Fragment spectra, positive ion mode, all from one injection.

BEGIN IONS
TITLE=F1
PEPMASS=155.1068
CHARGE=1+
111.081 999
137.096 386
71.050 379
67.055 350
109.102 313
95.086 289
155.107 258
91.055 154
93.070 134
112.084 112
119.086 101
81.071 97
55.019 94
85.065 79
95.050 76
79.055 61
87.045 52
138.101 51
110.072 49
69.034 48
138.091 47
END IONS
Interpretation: Ion formula C9H15O2+; adduct and structure open. (p = 1.00). Eluted at 5.3 min.
Annotated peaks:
  155.107 C9H15O2+ (precursor)
  137.096 C9H13O+ (H2O lost)
  119.086 C9H11+ (2 H2O lost)
  111.081 C7H11O+ (C2H4O lost)
  109.102 C8H13+ (CH2O2 lost)
  95.086 C7H11+ (C2H4O2 lost)
  95.050 C6H7O+ (C3H8O lost)
  93.070 C7H9+ (C2H6O2 lost)
  91.055 C7H7+ (C2H8O2 lost)
  87.045 C4H7O2+ (C5H8 lost)
  85.065 C5H9O+ (C4H6O lost)
  81.071 C6H9+ (C3H6O2 lost)
  79.055 C6H7+ (C3H8O2 lost)
  71.050 C4H7O+ (C5H8O lost)
  69.034 C4H5O+ (C5H10O lost)
  67.055 C5H7+ (C4H8O2 lost)
  55.019 C3H3O+

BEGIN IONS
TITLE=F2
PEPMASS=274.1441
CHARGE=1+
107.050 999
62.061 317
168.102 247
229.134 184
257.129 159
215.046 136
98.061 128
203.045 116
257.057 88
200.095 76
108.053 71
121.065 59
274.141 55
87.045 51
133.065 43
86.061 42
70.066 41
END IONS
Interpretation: C16H20NO3+; most likely C16H19NO3 as [M+H]+. No structure assigned. (p = 0.92). Eluted at 5.3 min.
Ranked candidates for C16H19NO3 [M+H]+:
  OCCN(Cc1ccccc1O)Cc1ccccc1O, p=0.18
  not listed, p=0.82
Annotated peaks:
  168.102 C9H14NO2+
  133.065 C9H9O+
  121.065 C8H9O+
  107.050 C7H7O+
  98.061 C5H8NO+
  87.045 C4H7O2+
  86.061 C4H8NO+
  70.066 C4H8N+
  62.061 C2H8NO+

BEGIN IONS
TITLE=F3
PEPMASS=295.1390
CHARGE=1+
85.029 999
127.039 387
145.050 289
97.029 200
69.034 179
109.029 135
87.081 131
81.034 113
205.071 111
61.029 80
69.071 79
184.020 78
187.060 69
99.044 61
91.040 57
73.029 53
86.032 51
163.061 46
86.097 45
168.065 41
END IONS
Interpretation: C12H23O8+; most likely C12H22O8 as [M+H]+. No structure assigned. (p = 0.96). Eluted at 5.3 min.
Annotated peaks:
  205.071 C8H13O6+ (C4H10O2 lost)
  163.061 C6H11O5+
  145.050 C6H9O4+
  127.039 C6H7O3+
  109.029 C6H5O2+
  99.044 C5H7O2+
  97.029 C5H5O2+
  91.040 C3H7O3+
  87.081 C5H11O+
  85.029 C4H5O2+
  81.034 C5H5O+
  73.029 C3H5O2+
  69.071 C5H9+
  69.034 C4H5O+
  61.029 C2H5O2+

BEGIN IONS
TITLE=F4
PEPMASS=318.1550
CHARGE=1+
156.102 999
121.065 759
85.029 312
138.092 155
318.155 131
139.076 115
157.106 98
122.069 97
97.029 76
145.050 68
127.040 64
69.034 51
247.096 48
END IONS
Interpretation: Ion formula C14H24NO7+; adduct and structure open. (p = 1.00). Eluted at 5.3 min.
Annotated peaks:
  318.155 C14H24NO7+ (precursor)
  156.102 C8H14NO2+
  145.050 C6H9O4+
  139.076 C8H11O2+
  138.092 C8H12NO+
  127.040 C6H7O3+
  121.065 C8H9O+
  97.029 C5H5O2+
  85.029 C4H5O2+
  69.034 C4H5O+

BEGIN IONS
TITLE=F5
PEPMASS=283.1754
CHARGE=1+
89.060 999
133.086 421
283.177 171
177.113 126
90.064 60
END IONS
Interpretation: C12H26O7, seen as [M+H]+. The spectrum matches Hexaethylene glycol, OCCOCCOCCOCCOCCOCCO (MSI level 2). Eluted at 5.4 min.
Annotated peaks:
  283.177 C12H27O7+ (precursor)
  177.113 C8H17O4+
  133.086 C6H13O3+
  89.060 C4H9O2+

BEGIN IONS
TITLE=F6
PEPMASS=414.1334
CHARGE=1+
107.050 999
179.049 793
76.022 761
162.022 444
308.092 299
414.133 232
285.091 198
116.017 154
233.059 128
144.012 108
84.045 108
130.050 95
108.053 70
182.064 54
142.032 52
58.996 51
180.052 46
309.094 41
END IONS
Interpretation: Putatively S-(4-Hydroxybenzyl)glutathione (C17H23N3O7S, [M+H]+): NC(CCC(=O)NC(CSCc1ccc(O)cc1)C(=O)NCC(=O)O)C(=O)O The spectrum does not separate it from C=CC=CC=CC(=O)NC(CCC(=O)NC(CS)C(=O)NCC(=O)O)C(=O)O. Eluted at 5.4 min.
Annotated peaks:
  414.133 C17H24N3O7S+ (precursor)
  308.092 C10H18N3O6S+
  285.091 C12H17N2O4S+
  182.064 C9H12NOS+
  179.049 C5H11N2O3S+
  162.022 C5H8NO3S+
  144.012 C5H6NO2S+
  142.032 C6H8NOS+
  130.050 C5H8NO3+
  116.017 C4H6NOS+
  107.050 C7H7O+
  84.045 C4H6NO+
  76.022 C2H6NS+
  58.996 C2H3S+

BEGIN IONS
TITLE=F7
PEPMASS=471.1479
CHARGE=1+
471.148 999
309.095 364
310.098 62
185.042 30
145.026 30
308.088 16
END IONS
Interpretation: C19H28NaO12+; most likely C19H28O12 as [M+Na]+. No structure assigned. (p = 1.00). Eluted at 5.4 min.
Annotated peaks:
  471.148 C19H28NaO12+ (precursor)
  309.095 C13H18NaO7+
  185.042 C6H10NaO5+
  145.026 C7H6NaO2+

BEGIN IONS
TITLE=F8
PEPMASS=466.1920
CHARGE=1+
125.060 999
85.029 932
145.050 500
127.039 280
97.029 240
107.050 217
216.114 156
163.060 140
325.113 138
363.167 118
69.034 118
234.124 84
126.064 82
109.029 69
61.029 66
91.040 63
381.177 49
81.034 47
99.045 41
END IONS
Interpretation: C19H32NO12+; most likely C19H28O12 as [M+NH4]+. No structure assigned. (p = 0.97). Eluted at 5.4 min.
Annotated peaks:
  381.177 C16H29O10+ (C3H3NO2 lost)
  363.167 C16H27O9+
  325.113 C12H21O10+
  163.060 C6H11O5+
  145.050 C6H9O4+
  127.039 C6H7O3+
  125.060 C7H9O2+
  109.029 C6H5O2+
  107.050 C7H7O+
  99.045 C5H7O2+
  97.029 C5H5O2+
  91.040 C3H7O3+
  85.029 C4H5O2+
  81.034 C5H5O+
  69.034 C4H5O+
  61.029 C2H5O2+

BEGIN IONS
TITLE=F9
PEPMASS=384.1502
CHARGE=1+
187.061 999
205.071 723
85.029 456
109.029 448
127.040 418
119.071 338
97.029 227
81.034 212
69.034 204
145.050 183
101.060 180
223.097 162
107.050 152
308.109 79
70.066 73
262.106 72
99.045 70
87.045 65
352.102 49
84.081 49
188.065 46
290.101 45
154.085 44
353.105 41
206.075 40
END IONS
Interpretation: C14H26NO11+; most likely C14H22O11 as [M+NH4]+. No structure assigned. (p = 0.93). Eluted at 5.4 min.
Annotated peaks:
  223.097 C12H15O4+
  205.071 C8H13O6+
  187.061 C8H11O5+
  145.050 C6H9O4+
  127.040 C6H7O3+
  119.071 C5H11O3+
  109.029 C6H5O2+
  107.050 C7H7O+
  101.060 C5H9O2+
  99.045 C5H7O2+
  97.029 C5H5O2+
  87.045 C4H7O2+
  85.029 C4H5O2+
  81.034 C5H5O+
  69.034 C4H5O+

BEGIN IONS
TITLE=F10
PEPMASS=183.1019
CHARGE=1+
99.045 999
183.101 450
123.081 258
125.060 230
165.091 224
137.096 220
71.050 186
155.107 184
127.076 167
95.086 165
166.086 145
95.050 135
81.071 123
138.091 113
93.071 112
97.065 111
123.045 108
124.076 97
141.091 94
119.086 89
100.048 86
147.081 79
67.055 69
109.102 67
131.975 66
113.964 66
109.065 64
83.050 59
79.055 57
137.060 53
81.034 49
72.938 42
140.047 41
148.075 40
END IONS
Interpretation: C10H15O3+; most likely C10H14O3 as [M+H]+. No structure assigned. (p = 0.81). Eluted at 5.4 min.
Annotated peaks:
  183.101 C10H15O3+ (precursor)
  165.091 C10H13O2+ (H2O lost)
  155.107 C9H15O2+ (CO lost)
  147.081 C10H11O+ (2 H2O lost)
  141.091 C8H13O2+ (C2H2O lost)
  137.096 C9H13O+ (CH2O2 lost)
  137.060 C8H9O2+ (C2H6O lost)
  127.076 C7H11O2+ (C3H4O lost)
  125.060 C7H9O2+ (C3H6O lost)
  123.081 C8H11O+ (C2H4O2 lost)
  123.045 C7H7O2+ (C3H8O lost)
  119.086 C9H11+ (CH2O2 + H2O lost)
  109.102 C8H13+ (C2H2O3 lost)
  109.065 C7H9O+ (C3H6O2 lost)
  99.045 C5H7O2+ (C5H8O lost)
  97.065 C6H9O+ (C4H6O2 lost)
  95.086 C7H11+ (C3H4O3 lost)
  95.050 C6H7O+ (C4H8O2 lost)
  93.071 C7H9+ (C3H6O3 lost)
  83.050 C5H7O+
  81.071 C6H9+
  81.034 C5H5O+
  79.055 C6H7+
  71.050 C4H7O+
  67.055 C5H7+

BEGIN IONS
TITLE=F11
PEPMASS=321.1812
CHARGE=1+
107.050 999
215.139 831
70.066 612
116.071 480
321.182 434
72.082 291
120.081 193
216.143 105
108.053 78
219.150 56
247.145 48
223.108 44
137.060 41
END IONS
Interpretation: C17H25N2O4+; most likely C17H24N2O4 as [M+H]+. No structure assigned. (p = 0.97). Eluted at 5.4 min.
Ranked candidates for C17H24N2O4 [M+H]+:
  CC(C)C(NCc1ccccc1O)C(=O)N1CCCC1C(=O)O (in silico), p=0.13
  not listed, p=0.87
Annotated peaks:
  321.182 C17H25N2O4+ (precursor)
  247.145 C14H19N2O2+ (C3H6O2 lost)
  223.108 C11H15N2O3+ (C6H10O lost)
  219.150 C13H19N2O+
  215.139 C10H19N2O3+
  137.060 C8H9O2+
  120.081 C8H10N+
  116.071 C5H10NO2+
  107.050 C7H7O+
  72.082 C4H10N+
  70.066 C4H8N+

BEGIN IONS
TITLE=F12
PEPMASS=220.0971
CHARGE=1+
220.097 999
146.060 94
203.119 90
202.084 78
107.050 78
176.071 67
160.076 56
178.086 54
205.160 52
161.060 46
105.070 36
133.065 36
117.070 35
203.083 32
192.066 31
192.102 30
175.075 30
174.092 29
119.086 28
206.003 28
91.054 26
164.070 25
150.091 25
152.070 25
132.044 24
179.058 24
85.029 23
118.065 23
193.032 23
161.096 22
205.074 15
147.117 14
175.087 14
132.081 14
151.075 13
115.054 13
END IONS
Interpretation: Ion formula C12H14NO3+; adduct and structure open. (p = 0.98). Eluted at 5.4 min.
Annotated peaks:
  220.097 C12H14NO3+ (precursor)
  205.074 C11H11NO3+•
  192.102 C11H14NO2+ (CO lost)
  192.066 C10H10NO3+ (C2H4 lost)
  179.058 C9H9NO3+•
  178.086 C10H12NO2+ (C2H2O lost)
  176.071 C10H10NO2+ (C2H4O lost)
  174.092 C11H12NO+ (CH2O2 lost)
  164.070 C9H10NO2+ (C3H4O lost)
  161.096 C11H13O+ (CHNO2 lost)
  161.060 C10H9O2+ (C2H5NO lost)
  160.076 C10H10NO+ (C2H4O2 lost)
  152.070 C8H10NO2+ (C4H4O lost)
  151.075 C9H11O2+ (C3H3NO lost)
  150.091 C9H12NO+ (C3H2O2 lost)
  146.060 C9H8NO+ (C3H6O2 lost)
  133.065 C9H9O+ (C3H5NO2 lost)
  132.081 C9H10N+ (C3H4O3 lost)
  132.044 C8H6NO+ (C4H8O2 lost)
  119.086 C9H11+
  118.065 C8H8N+
  117.070 C9H9+
  115.054 C9H7+
  107.050 C7H7O+
  105.070 C8H9+
  91.054 C7H7+
  85.029 C4H5O2+

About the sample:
Source: Cyrtopodium glutiniferum
Instrument: Q Exactive Plus
Preparation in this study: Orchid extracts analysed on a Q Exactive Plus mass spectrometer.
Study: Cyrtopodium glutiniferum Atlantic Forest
